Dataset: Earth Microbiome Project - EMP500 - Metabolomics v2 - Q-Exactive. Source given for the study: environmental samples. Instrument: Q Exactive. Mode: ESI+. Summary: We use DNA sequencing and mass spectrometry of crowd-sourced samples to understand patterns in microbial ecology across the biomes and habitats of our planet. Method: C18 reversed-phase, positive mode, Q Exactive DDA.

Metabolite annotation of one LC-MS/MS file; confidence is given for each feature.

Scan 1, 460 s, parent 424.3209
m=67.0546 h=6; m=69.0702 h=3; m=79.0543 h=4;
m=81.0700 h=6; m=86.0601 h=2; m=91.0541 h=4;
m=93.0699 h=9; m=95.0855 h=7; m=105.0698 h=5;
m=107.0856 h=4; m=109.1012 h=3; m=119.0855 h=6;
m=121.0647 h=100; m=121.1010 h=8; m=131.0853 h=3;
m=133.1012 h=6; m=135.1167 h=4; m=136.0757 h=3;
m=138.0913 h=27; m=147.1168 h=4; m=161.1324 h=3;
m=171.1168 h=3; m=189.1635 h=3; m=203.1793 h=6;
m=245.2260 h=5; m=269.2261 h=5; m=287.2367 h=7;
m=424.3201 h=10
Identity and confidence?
Composition C28H42NO2+; not identified further. Class: Phenols.
Annotated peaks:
  67.0546 = C5H7+
  81.0700 = C6H9+
  91.0541 = C7H7+
  93.0699 = C7H9+
  95.0855 = C7H11+
  105.0698 = C8H9+
  107.0856 = C8H11+
  119.0855 = C9H11+
  121.0647 = C8H9O+
  138.0913 = C8H12NO+
  203.1793 = C15H23+
  245.2260 = C18H29+ (loss of C10H13NO2)
  269.2261 = C20H29+ (loss of C8H13NO2)
  287.2367 = C20H31O+ (loss of C8H11NO)
  424.3201 = C28H42NO2+ precursor

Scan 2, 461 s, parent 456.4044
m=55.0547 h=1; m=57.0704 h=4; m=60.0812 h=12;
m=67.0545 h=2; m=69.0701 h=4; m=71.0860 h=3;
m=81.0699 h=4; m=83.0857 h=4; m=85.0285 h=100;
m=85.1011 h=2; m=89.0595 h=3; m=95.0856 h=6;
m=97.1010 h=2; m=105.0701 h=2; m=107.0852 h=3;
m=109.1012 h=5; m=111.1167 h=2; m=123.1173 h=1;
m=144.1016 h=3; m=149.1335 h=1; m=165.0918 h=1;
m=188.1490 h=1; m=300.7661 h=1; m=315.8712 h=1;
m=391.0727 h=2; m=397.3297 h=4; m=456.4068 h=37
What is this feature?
CAR 20:0, C27H53NO4, [M+H]+; acylcarnitine by its class-specific fragments.
Annotated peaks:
  57.0704 = C4H9+
  60.0812 = C3H10N+
  85.0285 = C4H5O2+
  95.0856 = C7H11+
  109.1012 = C8H13+
  456.4068 = C27H54NO4+ precursor

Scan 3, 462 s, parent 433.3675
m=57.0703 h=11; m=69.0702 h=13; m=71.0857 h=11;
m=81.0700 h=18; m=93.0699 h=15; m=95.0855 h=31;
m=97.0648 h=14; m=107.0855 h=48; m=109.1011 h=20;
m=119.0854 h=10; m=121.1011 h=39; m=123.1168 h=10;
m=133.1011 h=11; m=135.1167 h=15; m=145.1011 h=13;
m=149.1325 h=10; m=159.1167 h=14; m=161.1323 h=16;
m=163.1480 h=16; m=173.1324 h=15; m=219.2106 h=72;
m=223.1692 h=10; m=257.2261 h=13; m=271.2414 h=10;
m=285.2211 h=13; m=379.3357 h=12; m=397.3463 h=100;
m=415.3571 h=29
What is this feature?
Composition C28H49O3+; not identified further.
Annotated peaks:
  57.0703 = C4H9+
  69.0702 = C5H9+
  71.0857 = C5H11+
  81.0700 = C6H9+
  93.0699 = C7H9+
  95.0855 = C7H11+
  97.0648 = C6H9O+
  107.0855 = C8H11+
  109.1011 = C8H13+
  119.0854 = C9H11+
  123.1168 = C9H15+
  135.1167 = C10H15+
  145.1011 = C11H13+
  149.1325 = C11H17+
  159.1167 = C12H15+
  161.1323 = C12H17+
  163.1480 = C12H19+
  173.1324 = C13H17+
  219.2106 = C16H27+
  223.1692 = C14H23O2+
  257.2261 = C19H29+ (loss of C9H20O3)
  271.2414 = C20H31+ (loss of C8H18O3)
  379.3357 = C28H43+ (loss of 3 H2O)
  397.3463 = C28H45O+ (loss of 2 H2O)
  415.3571 = C28H47O2+ (loss of H2O)

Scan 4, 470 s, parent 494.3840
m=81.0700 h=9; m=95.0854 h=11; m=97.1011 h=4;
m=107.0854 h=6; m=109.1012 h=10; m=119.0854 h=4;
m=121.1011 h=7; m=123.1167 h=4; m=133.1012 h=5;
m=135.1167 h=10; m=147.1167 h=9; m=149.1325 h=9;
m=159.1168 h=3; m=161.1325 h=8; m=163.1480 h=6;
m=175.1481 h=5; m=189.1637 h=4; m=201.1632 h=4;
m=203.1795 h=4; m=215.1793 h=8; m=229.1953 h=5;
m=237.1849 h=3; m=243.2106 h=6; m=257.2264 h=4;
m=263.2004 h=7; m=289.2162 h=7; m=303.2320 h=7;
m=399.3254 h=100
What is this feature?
Composition C29H52NO5+; not identified further. Class: Steroids and steroid derivatives.
Annotated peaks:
  81.0700 = C6H9+
  95.0854 = C7H11+
  107.0854 = C8H11+
  109.1012 = C8H13+
  119.0854 = C9H11+
  135.1167 = C10H15+
  147.1167 = C11H15+
  149.1325 = C11H17+
  161.1325 = C12H17+
  163.1480 = C12H19+
  175.1481 = C13H19+
  201.1632 = C15H21+
  203.1795 = C15H23+
  215.1793 = C16H23+
  229.1953 = C17H25+
  243.2106 = C18H27+
  263.2004 = C17H27O2+
  289.2162 = C19H29O2+
  303.2320 = C20H31O2+ (loss of C9H21NO3)
  399.3254 = C27H43O2+ (loss of C2H9NO3)

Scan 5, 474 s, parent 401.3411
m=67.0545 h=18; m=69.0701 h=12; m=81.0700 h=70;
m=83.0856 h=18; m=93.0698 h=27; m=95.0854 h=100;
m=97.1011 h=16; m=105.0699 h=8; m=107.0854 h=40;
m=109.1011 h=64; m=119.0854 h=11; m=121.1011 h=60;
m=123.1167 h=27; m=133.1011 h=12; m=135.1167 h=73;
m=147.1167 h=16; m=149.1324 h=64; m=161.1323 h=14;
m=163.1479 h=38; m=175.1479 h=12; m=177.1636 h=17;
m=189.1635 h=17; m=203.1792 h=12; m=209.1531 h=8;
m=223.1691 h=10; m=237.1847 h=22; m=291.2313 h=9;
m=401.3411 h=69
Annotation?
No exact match. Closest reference: Lithocholic acid, CC(CCC(=O)O)C1CCC2C3CCC4CC(O)CCC4(C)C3CCC12C ([M+H-H2O]+ 359.2945), shifted by +42.0470 (+C3H6). Ion formula C27H45O2+.
Annotated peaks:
  67.0545 = C5H7+
  69.0701 = C5H9+
  81.0700 = C6H9+
  83.0856 = C6H11+
  93.0698 = C7H9+
  95.0854 = C7H11+
  97.1011 = C7H13+
  105.0699 = C8H9+
  107.0854 = C8H11+
  109.1011 = C8H13+
  119.0854 = C9H11+
  123.1167 = C9H15+
  135.1167 = C10H15+
  147.1167 = C11H15+
  149.1324 = C11H17+
  161.1323 = C12H17+
  163.1479 = C12H19+
  175.1479 = C13H19+
  177.1636 = C13H21+
  189.1635 = C14H21+
  203.1792 = C15H23+ (loss of C12H22O2)
  209.1531 = C13H21O2+ (loss of C14H24)
  223.1691 = C14H23O2+ (loss of C13H22)
  237.1847 = C15H25O2+ (loss of C12H20)
  291.2313 = C19H31O2+ (loss of C8H14)
  401.3411 = C27H45O2+ precursor

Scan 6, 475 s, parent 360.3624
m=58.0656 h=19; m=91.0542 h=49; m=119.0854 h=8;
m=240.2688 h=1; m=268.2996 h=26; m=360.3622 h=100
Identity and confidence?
Composition C25H46N+; not identified further. Class: Benzene and substituted derivatives.
Annotated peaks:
  58.0656 = C3H8N+
  91.0542 = C7H7+
  119.0854 = C9H11+
  268.2996 = C18H38N+ (loss of C7H8)
  360.3622 = C25H46N+ precursor

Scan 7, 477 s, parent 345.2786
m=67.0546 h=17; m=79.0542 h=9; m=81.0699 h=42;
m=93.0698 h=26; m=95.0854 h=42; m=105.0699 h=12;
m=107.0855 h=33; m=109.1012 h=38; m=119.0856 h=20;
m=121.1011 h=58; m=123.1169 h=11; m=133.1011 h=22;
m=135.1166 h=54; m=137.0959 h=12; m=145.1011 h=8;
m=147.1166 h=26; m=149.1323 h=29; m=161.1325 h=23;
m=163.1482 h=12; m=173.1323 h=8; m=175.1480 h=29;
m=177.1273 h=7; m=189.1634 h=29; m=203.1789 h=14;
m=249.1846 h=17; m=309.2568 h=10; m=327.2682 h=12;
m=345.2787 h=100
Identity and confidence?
Level 3: related to the [M+H-H2O]+ ion of Lithocholic acid, CC(CCC(=O)O)C1CCC2C3CCC4CC(O)CCC4(C)C3CCC12C, with -CH2 (-14.0157 Da). That gives C23H37O2+. The link is tentative.
Annotated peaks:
  67.0546 = C5H7+
  79.0542 = C6H7+
  81.0699 = C6H9+
  93.0698 = C7H9+
  95.0854 = C7H11+
  105.0699 = C8H9+
  107.0855 = C8H11+
  109.1012 = C8H13+
  119.0856 = C9H11+
  123.1169 = C9H15+
  135.1166 = C10H15+
  137.0959 = C9H13O+
  145.1011 = C11H13+
  147.1166 = C11H15+ (loss of C12H22O2)
  149.1323 = C11H17+ (loss of C12H20O2)
  161.1325 = C12H17+ (loss of C11H20O2)
  163.1482 = C12H19+ (loss of C11H18O2)
  173.1323 = C13H17+ (loss of C10H20O2)
  175.1480 = C13H19+ (loss of C10H18O2)
  177.1273 = C12H17O+ (loss of C11H20O)
  189.1634 = C14H21+ (loss of C9H16O2)
  203.1789 = C15H23+ (loss of C8H14O2)
  249.1846 = C16H25O2+ (loss of C7H12)
  309.2568 = C23H33+ (loss of 2 H2O)
  345.2787 = C23H37O2+ precursor

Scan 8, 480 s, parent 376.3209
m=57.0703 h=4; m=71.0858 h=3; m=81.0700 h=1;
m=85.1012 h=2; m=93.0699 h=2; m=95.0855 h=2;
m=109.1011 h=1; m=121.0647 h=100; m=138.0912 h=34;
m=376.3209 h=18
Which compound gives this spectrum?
[M+H]+ of C24H41NO2; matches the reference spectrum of CCCCCCCCCCCCCCCC(=O)NCCc1ccc(O)cc1. Chain, branch and double-bond positions are not determined.
Annotated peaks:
  57.0703 = C4H9+
  71.0858 = C5H11+
  81.0700 = C6H9+
  85.1012 = C6H13+
  93.0699 = C7H9+
  95.0855 = C7H11+
  109.1011 = C8H13+
  121.0647 = C8H9O+
  138.0912 = C8H12NO+
  376.3209 = C24H42NO2+ precursor

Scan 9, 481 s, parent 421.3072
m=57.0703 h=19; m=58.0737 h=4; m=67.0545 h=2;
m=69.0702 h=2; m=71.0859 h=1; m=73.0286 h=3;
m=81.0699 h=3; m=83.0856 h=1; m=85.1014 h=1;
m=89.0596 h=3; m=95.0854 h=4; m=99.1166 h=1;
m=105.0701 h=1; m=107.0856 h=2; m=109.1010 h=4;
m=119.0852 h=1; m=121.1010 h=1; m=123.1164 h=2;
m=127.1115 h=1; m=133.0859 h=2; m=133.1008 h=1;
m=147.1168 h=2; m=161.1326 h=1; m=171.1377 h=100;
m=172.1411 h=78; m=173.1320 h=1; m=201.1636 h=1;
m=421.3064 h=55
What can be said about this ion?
Composition C27H42NaO2+; not identified further. Another ion of the same compound would help confirm this.
Annotated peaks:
  57.0703 = C4H9+
  171.1377 = C10H19O2+
  421.3064 = C27H42NaO2+ precursor

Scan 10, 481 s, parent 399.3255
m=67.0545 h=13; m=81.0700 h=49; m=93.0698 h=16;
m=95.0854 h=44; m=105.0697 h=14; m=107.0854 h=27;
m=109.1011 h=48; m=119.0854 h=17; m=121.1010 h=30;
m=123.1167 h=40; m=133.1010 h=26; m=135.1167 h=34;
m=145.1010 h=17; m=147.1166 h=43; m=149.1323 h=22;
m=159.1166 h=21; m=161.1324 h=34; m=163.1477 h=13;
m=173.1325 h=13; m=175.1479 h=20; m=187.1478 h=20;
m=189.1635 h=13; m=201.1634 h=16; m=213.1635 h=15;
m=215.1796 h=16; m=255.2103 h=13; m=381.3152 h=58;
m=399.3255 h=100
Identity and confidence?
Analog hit: 22R-hydroxycholesterol (LMST01010086) | CC(C)CCC(O)C(C)C1CCC2C3CC=C4CC(O)CCC4(C)C3CCC12C | [M+H-H2O]+ | delta +13.9793 | +O -H2. That gives C27H43O2+. Probably CH2 oxidized to a carbonyl; the site is not known. The scaffold is a hypothesis.
Annotated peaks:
  67.0545 = C5H7+
  81.0700 = C6H9+
  93.0698 = C7H9+
  95.0854 = C7H11+
  105.0697 = C8H9+
  107.0854 = C8H11+
  109.1011 = C8H13+
  119.0854 = C9H11+
  123.1167 = C9H15+
  135.1167 = C10H15+
  145.1010 = C11H13+
  147.1166 = C11H15+
  149.1323 = C11H17+
  159.1166 = C12H15+
  161.1324 = C12H17+
  163.1477 = C12H19+
  173.1325 = C13H17+
  175.1479 = C13H19+
  187.1478 = C14H19+
  189.1635 = C14H21+
  201.1634 = C15H21+ (loss of C12H22O2)
  213.1635 = C16H21+ (loss of C11H22O2)
  215.1796 = C16H23+ (loss of C11H20O2)
  255.2103 = C19H27+ (loss of C8H16O2)
  381.3152 = C27H41O+ (loss of H2O)
  399.3255 = C27H43O2+ precursor

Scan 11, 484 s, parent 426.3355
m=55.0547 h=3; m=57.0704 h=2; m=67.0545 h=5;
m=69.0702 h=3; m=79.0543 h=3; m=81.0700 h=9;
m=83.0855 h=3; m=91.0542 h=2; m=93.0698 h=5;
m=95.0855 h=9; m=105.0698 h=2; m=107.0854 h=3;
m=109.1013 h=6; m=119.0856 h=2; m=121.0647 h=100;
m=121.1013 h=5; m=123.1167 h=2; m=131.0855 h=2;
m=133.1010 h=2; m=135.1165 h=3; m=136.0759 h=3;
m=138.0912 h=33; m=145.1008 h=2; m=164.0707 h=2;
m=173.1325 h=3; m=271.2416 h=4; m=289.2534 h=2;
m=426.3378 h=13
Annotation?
FA 20:3 amide of tyramine, C28H43NO2, [M+H]+ (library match). Belongs to N-acyl amide.
Annotated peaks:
  79.0543 = C6H7+
  81.0700 = C6H9+
  83.0855 = C6H11+
  91.0542 = C7H7+
  93.0698 = C7H9+
  95.0855 = C7H11+
  105.0698 = C8H9+
  107.0854 = C8H11+
  109.1013 = C8H13+
  121.0647 = C8H9O+
  123.1167 = C9H15+
  131.0855 = C10H11+
  135.1165 = C10H15+
  136.0759 = C8H10NO+
  138.0912 = C8H12NO+
  145.1008 = C11H13+
  164.0707 = C9H10NO2+
  173.1325 = C13H17+
  271.2416 = C20H31+ (loss of C8H13NO2)
  289.2534 = C20H33O+ (loss of C8H11NO)
  426.3378 = C28H44NO2+ precursor

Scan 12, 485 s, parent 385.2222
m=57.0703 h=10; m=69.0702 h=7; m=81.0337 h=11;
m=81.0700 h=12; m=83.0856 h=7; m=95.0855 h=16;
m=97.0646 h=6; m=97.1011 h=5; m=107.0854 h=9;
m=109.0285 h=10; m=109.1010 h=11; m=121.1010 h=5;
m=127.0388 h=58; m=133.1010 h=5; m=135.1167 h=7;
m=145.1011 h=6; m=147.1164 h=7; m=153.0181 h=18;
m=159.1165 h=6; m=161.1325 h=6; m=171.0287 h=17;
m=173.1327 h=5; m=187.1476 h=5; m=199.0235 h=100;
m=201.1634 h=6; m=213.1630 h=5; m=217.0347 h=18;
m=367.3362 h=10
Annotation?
C20H33O7+; most likely C20H32O7 as [M+H]+. No structure assigned.
Annotated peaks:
  57.0703 = C4H9+
  69.0702 = C5H9+
  81.0337 = C5H5O+
  81.0700 = C6H9+
  83.0856 = C6H11+
  95.0855 = C7H11+
  97.0646 = C6H9O+
  97.1011 = C7H13+
  107.0854 = C8H11+
  109.0285 = C6H5O2+
  109.1010 = C8H13+
  127.0388 = C6H7O3+
  135.1167 = C10H15+
  145.1011 = C11H13+
  147.1164 = C11H15+
  153.0181 = C7H5O4+
  159.1165 = C12H15+
  161.1325 = C12H17+
  171.0287 = C7H7O5+
  173.1327 = C13H17+
  187.1476 = C14H19+ (loss of C6H14O7)
  199.0235 = C8H7O6+ (loss of C12H26O)
  201.1634 = C15H21+ (loss of C5H12O7)
  217.0347 = C8H9O7+ (loss of C12H24)

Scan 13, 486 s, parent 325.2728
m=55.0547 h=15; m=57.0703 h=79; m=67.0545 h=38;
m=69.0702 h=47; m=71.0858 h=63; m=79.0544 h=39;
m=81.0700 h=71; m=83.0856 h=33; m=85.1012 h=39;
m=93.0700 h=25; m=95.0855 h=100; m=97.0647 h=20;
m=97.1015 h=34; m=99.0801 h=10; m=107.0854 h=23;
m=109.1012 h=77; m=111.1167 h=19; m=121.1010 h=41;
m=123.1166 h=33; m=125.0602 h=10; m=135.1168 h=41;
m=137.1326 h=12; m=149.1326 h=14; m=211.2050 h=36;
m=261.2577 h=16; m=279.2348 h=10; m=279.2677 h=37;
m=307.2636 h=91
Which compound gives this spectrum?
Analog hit: FA 16:1 | [M+H]+ | delta +70.0419 | +C4H6O. Ion C20H37O3+, neutral C20H36O3. The link is tentative.
Annotated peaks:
  55.0547 = C4H7+
  57.0703 = C4H9+
  67.0545 = C5H7+
  69.0702 = C5H9+
  71.0858 = C5H11+
  79.0544 = C6H7+
  81.0700 = C6H9+
  83.0856 = C6H11+
  85.1012 = C6H13+
  93.0700 = C7H9+
  95.0855 = C7H11+
  97.0647 = C6H9O+
  97.1015 = C7H13+
  99.0801 = C6H11O+
  107.0854 = C8H11+
  109.1012 = C8H13+
  111.1167 = C8H15+
  123.1166 = C9H15+
  135.1168 = C10H15+ (loss of C10H22O3)
  137.1326 = C10H17+ (loss of C10H20O3)
  149.1326 = C11H17+ (loss of C9H20O3)
  307.2636 = C20H35O2+ (loss of H2O)

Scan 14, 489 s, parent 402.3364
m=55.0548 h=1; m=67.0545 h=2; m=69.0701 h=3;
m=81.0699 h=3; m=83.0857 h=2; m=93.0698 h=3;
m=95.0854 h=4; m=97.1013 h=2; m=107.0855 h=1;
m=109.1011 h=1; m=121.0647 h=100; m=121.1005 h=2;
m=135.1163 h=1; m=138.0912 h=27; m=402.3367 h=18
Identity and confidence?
C26H44NO2+; most likely C26H43NO2 as [M+H]+. No structure assigned. Class: Phenols.
Annotated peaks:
  121.0647 = C8H9O+
  138.0912 = C8H12NO+
  402.3367 = C26H44NO2+ precursor

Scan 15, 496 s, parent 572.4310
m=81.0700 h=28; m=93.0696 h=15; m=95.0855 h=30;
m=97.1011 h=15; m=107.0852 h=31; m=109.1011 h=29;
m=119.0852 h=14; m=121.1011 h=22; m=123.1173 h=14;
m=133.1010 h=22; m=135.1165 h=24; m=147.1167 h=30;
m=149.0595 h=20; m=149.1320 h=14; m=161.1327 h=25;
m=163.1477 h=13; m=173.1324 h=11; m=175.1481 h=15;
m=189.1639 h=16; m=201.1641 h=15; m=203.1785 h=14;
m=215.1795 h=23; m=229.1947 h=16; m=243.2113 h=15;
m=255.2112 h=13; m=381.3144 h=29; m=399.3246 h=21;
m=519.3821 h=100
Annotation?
C35H58NO5+; most likely C35H54O5 as [M+NH4]+. No structure assigned.
Annotated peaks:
  81.0700 = C6H9+
  93.0696 = C7H9+
  95.0855 = C7H11+
  97.1011 = C7H13+
  107.0852 = C8H11+
  109.1011 = C8H13+
  119.0852 = C9H11+
  123.1173 = C9H15+
  135.1165 = C10H15+
  147.1167 = C11H15+
  149.0595 = C9H9O2+
  149.1320 = C11H17+
  161.1327 = C12H17+
  163.1477 = C12H19+
  173.1324 = C13H17+
  175.1481 = C13H19+
  189.1639 = C14H21+
  201.1641 = C15H21+
  203.1785 = C15H23+
  215.1795 = C16H23+
  229.1947 = C17H25+
  243.2113 = C18H27+
  255.2112 = C19H27+
  381.3144 = C27H41O+ (loss of C8H17NO4)
  399.3246 = C27H43O2+ (loss of C8H15NO3)
  519.3821 = C35H51O3+ (loss of 2 H2O + NH3)

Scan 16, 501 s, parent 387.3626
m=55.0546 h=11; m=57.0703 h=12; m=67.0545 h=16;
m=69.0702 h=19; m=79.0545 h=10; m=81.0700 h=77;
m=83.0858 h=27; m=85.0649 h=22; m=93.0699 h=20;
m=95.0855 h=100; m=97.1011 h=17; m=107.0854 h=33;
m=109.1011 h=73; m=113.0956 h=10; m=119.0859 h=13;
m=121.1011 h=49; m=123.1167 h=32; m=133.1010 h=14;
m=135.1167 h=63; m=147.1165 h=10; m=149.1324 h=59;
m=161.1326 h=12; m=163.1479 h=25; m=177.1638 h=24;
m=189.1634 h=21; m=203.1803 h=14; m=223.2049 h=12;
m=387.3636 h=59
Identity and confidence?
Composition C27H47O+; not identified further. Class: Steroids and steroid derivatives.
Possible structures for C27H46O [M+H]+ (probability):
  CC(CO)CC=CC(C)C1CCC2C3CCC4CCCCC4(C)C3CCC12C (0.11)
  Cholestan-3-One, CC(C)CCCC(C)C1CCC2C3CCC4CC(=O)CCC4(C)C3CCC12C (0.08)
  CCCC(=O)CCC(C)C1CCC2C3CCC4CCCCC4(C)C3CCC12C (0.04)
  not listed (0.77)
Annotated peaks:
  55.0546 = C4H7+
  57.0703 = C4H9+
  67.0545 = C5H7+
  69.0702 = C5H9+
  79.0545 = C6H7+
  81.0700 = C6H9+
  83.0858 = C6H11+
  85.0649 = C5H9O+
  93.0699 = C7H9+
  95.0855 = C7H11+
  97.1011 = C7H13+
  107.0854 = C8H11+
  109.1011 = C8H13+
  113.0956 = C7H13O+
  119.0859 = C9H11+
  123.1167 = C9H15+
  135.1167 = C10H15+
  147.1165 = C11H15+
  149.1324 = C11H17+
  161.1326 = C12H17+
  163.1479 = C12H19+
  177.1638 = C13H21+
  189.1634 = C14H21+ (loss of C13H26O)
  223.2049 = C15H27O+ (loss of C12H20)
  387.3636 = C27H47O+ precursor

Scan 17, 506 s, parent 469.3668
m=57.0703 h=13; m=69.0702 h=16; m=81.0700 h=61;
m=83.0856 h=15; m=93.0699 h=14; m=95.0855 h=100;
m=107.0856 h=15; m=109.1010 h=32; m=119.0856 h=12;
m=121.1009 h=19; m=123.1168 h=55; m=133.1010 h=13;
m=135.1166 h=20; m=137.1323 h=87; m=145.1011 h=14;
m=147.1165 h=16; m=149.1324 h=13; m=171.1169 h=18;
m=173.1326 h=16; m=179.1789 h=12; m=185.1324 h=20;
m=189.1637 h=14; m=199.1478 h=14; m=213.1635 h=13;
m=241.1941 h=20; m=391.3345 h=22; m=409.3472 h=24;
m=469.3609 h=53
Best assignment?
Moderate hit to methyl betulonate, C(=C)(C)C1CCC2(C(=O)OC)CCC3(C)C(CCC4C5(C)CCC(=O)C(C)(C)C5CCC43C)C12; C31H48O3 as [M+H]+. The formula is firmer than the structure. Class: Lipids and lipid-like molecules / Prenol lipids.
Annotated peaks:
  69.0702 = C5H9+
  81.0700 = C6H9+
  83.0856 = C6H11+
  93.0699 = C7H9+
  95.0855 = C7H11+
  107.0856 = C8H11+
  109.1010 = C8H13+
  119.0856 = C9H11+
  123.1168 = C9H15+
  135.1166 = C10H15+
  137.1323 = C10H17+
  145.1011 = C11H13+
  147.1165 = C11H15+
  149.1324 = C11H17+
  171.1169 = C13H15+
  173.1326 = C13H17+
  185.1324 = C14H17+
  189.1637 = C14H21+
  199.1478 = C15H19+
  213.1635 = C16H21+
  241.1941 = C18H25+
  391.3345 = C29H43+ (loss of C2H6O3)
  409.3472 = C29H45O+ (loss of C2H4O2)

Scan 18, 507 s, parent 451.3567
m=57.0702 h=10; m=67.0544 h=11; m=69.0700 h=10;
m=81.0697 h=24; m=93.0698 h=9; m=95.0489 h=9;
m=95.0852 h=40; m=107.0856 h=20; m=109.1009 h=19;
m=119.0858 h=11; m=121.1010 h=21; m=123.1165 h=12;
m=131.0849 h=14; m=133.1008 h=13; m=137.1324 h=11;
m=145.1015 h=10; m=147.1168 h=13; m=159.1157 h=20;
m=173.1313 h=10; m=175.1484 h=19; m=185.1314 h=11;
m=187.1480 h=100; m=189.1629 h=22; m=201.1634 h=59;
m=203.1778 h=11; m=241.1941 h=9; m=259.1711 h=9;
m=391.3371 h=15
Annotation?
Composition C31H47O2+; not identified further. Class: Prenol lipids.
Annotated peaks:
  57.0702 = C4H9+
  67.0544 = C5H7+
  69.0700 = C5H9+
  81.0697 = C6H9+
  93.0698 = C7H9+
  95.0489 = C6H7O+
  95.0852 = C7H11+
  107.0856 = C8H11+
  109.1009 = C8H13+
  119.0858 = C9H11+
  123.1165 = C9H15+
  131.0849 = C10H11+
  137.1324 = C10H17+
  145.1015 = C11H13+
  147.1168 = C11H15+
  175.1484 = C13H19+
  185.1314 = C14H17+
  187.1480 = C14H19+
  189.1629 = C14H21+
  201.1634 = C15H21+
  241.1941 = C18H25+

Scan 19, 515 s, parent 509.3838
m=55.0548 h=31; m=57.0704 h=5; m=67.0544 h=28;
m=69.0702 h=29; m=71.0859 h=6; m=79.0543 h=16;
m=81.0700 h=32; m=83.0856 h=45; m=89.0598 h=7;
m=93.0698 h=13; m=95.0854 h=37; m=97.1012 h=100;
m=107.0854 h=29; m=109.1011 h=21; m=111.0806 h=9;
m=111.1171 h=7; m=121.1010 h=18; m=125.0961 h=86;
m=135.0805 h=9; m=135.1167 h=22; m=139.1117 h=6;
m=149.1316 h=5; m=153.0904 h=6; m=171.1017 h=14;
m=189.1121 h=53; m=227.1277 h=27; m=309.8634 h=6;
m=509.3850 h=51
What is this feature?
Tentative composition C30H53O6+.
Annotated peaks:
  55.0548 = C4H7+
  57.0704 = C4H9+
  67.0544 = C5H7+
  69.0702 = C5H9+
  71.0859 = C5H11+
  79.0543 = C6H7+
  81.0700 = C6H9+
  83.0856 = C6H11+
  93.0698 = C7H9+
  95.0854 = C7H11+
  97.1012 = C7H13+
  107.0854 = C8H11+
  109.1011 = C8H13+
  111.0806 = C7H11O+
  111.1171 = C8H15+
  125.0961 = C8H13O+
  135.0805 = C9H11O+
  135.1167 = C10H15+
  139.1117 = C9H15O+
  149.1316 = C11H17+
  153.0904 = C9H13O2+
  171.1017 = C9H15O3+
  189.1121 = C9H17O4+
  227.1277 = C12H19O4+
  509.3850 = C30H53O6+ precursor

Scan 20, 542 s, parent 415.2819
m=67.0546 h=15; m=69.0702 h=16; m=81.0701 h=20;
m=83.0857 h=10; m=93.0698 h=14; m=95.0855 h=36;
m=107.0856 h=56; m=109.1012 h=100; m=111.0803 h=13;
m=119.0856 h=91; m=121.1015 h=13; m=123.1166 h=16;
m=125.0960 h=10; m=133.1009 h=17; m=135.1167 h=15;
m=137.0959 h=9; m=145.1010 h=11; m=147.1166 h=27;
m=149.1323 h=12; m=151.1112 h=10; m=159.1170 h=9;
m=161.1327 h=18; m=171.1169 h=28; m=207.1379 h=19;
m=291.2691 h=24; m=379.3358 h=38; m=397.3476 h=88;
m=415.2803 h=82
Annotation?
C24H40NaO4+; most likely C24H40O4 as [M+Na]+. No structure assigned.
Annotated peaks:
  67.0546 = C5H7+
  69.0702 = C5H9+
  81.0701 = C6H9+
  83.0857 = C6H11+
  93.0698 = C7H9+
  95.0855 = C7H11+
  107.0856 = C8H11+
  109.1012 = C8H13+
  111.0803 = C7H11O+
  119.0856 = C9H11+
  123.1166 = C9H15+
  125.0960 = C8H13O+
  135.1167 = C10H15+
  137.0959 = C9H13O+
  145.1010 = C11H13+
  147.1166 = C11H15+
  149.1323 = C11H17+
  151.1112 = C10H15O+
  159.1170 = C12H15+
  161.1327 = C12H17+
  171.1169 = C13H15+
  207.1379 = C13H19O2+
  415.2803 = C24H40NaO4+ precursor

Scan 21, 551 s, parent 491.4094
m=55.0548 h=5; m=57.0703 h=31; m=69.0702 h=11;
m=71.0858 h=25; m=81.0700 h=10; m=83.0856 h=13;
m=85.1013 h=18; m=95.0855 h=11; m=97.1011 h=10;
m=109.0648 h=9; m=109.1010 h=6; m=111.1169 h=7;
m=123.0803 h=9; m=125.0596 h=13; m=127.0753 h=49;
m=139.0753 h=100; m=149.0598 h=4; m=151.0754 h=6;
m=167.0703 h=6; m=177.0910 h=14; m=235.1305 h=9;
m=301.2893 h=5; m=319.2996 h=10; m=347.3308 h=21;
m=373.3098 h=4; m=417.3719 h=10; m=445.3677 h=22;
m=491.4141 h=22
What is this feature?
Composition C31H55O4+; not identified further.
Annotated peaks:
  55.0548 = C4H7+
  57.0703 = C4H9+
  69.0702 = C5H9+
  71.0858 = C5H11+
  81.0700 = C6H9+
  83.0856 = C6H11+
  85.1013 = C6H13+
  95.0855 = C7H11+
  97.1011 = C7H13+
  109.0648 = C7H9O+
  109.1010 = C8H13+
  111.1169 = C8H15+
  123.0803 = C8H11O+
  125.0596 = C7H9O2+
  127.0753 = C7H11O2+
  139.0753 = C8H11O2+
  149.0598 = C9H9O2+
  151.0754 = C9H11O2+
  167.0703 = C9H11O3+
  177.0910 = C11H13O2+
  301.2893 = C22H37+ (loss of C9H18O4)
  319.2996 = C22H39O+ (loss of C9H16O3)
  347.3308 = C24H43O+ (loss of C7H12O3)
  373.3098 = C25H41O2+ (loss of C6H14O2)
  417.3719 = C28H49O2+ (loss of C3H6O2)
  445.3677 = C29H49O3+ (loss of C2H6O)
  491.4141 = C31H55O4+ precursor

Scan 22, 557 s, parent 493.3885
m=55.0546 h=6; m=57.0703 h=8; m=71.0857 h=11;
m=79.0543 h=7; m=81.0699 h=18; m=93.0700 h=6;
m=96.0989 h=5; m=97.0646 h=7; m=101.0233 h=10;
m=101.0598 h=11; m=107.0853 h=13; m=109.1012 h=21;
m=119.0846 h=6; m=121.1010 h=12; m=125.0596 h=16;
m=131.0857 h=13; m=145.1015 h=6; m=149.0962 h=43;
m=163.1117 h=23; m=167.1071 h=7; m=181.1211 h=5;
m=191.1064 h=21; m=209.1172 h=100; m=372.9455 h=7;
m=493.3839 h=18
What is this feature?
Tentative composition C30H53O5+. Another ion of the same compound would help confirm this.
Annotated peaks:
  55.0546 = C4H7+
  57.0703 = C4H9+
  71.0857 = C5H11+
  79.0543 = C6H7+
  81.0699 = C6H9+
  93.0700 = C7H9+
  97.0646 = C6H9O+
  101.0233 = C4H5O3+
  101.0598 = C5H9O2+
  107.0853 = C8H11+
  109.1012 = C8H13+
  119.0846 = C9H11+
  125.0596 = C7H9O2+
  131.0857 = C10H11+
  145.1015 = C11H13+
  149.0962 = C10H13O+
  163.1117 = C11H15O+
  167.1071 = C10H15O2+
  191.1064 = C12H15O2+
  209.1172 = C12H17O3+
  493.3839 = C30H53O5+ precursor
